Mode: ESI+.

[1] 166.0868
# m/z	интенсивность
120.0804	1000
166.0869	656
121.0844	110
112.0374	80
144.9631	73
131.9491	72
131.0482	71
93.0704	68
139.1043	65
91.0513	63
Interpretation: The ion is C9H12NO2+. Retention 48 s.
Structure candidates, most likely first: Cinnamic acid, O=C(O)C=Cc1ccccc1 as [M+NH4]+ (24%) | Phenylalanine, NC(Cc1ccccc1)C(=O)O as [M+H]+ (15%) | not listed (61%)
Peak formulas, by exact mass: 93.0704: C7H9+ (C2H3NO2 lost) | 120.0804: C8H10N+ (CH2O2 lost) | 131.0482: C9H7O+ (H2O + NH3 lost) | 166.0869: C9H12NO2+ (precursor)

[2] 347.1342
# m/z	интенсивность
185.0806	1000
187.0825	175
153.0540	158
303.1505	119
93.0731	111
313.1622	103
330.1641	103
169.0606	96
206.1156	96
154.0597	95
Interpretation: The ion is C15H23O9+. Retention 137 s.
Peak formulas, by exact mass: 153.0540: C8H9O3+ (C7H14O6 lost) | 185.0806: C9H13O4+ (C6H10O5 lost)

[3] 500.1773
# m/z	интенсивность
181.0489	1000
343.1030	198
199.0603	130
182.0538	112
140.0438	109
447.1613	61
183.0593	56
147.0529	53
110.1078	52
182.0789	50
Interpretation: C22H30NO12+; most likely C22H26O12 as [M+NH4]+. No structure assigned. Retention 177 s.
Structure candidates for C22H26O12 [M+NH4]+, most likely first: 4-Hydroxy-2-methoxyphenol 1-O-(6-O-syringoyl)glucoside, COc1cc(O)ccc1OC1OC(COC(=O)c2cc(OC)c(O)c(OC)c2)C(O)C(O)C1O (38%) | COc1ccc(OC2OC(COC(=O)c3cc(OC)c(O)c(OC)c3)C(O)C(O)C2O)c(O)c1 (10%) | COc1cc(OC2OC(COC(=O)c3cc(OC)c(O)c(OC)c3)C(O)C(O)C2O)ccc1O (8%) | not listed (44%)
Peak formulas, by exact mass: 181.0489: C9H9O4+ | 199.0603: C9H11O5+ | 343.1030: C15H19O9+ (C7H11NO3 lost)

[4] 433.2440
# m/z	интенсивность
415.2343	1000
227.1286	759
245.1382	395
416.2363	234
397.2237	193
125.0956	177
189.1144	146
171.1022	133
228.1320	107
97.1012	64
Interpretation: Ion formula probably C21H37O9+. Retention 269 s.
Peak formulas, by exact mass: 97.1012: C7H13+ | 125.0956: C8H13O+ | 171.1022: C9H15O3+ | 227.1286: C12H19O4+ | 245.1382: C12H21O5+ (C9H16O4 lost) | 397.2237: C21H33O7+ (2 H2O lost) | 415.2343: C21H35O8+ (H2O lost)

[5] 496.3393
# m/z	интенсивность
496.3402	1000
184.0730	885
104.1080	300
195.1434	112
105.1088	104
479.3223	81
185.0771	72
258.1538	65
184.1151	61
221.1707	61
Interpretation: Fragments are those of a lysophosphatidylcholine. Mass fits LPC 16:0, C24H50NO7P, as [M+H]+. Retention 364 s.
Peak formulas, by exact mass: 104.1080: C5H14NO+ | 184.0730: C5H15NO4P+ | 496.3402: C24H51NO7P+ (precursor)

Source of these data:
Organism or sample type: Homo sapiens
Mass spectrometer: maXis
Study design: Skin swabs from a single volunteer were collected at psoriasis lesions and at nearby healthy skin to compare skin metabolites. The design is a pilot observational comparison of lesional versus healthy skin, with blanks and empty swabs.
This injection: material: skin swab; extract: ethanol-water (1:1); method: C18 reverse phase, ESI positive, maXis; clinical group: healthy
Data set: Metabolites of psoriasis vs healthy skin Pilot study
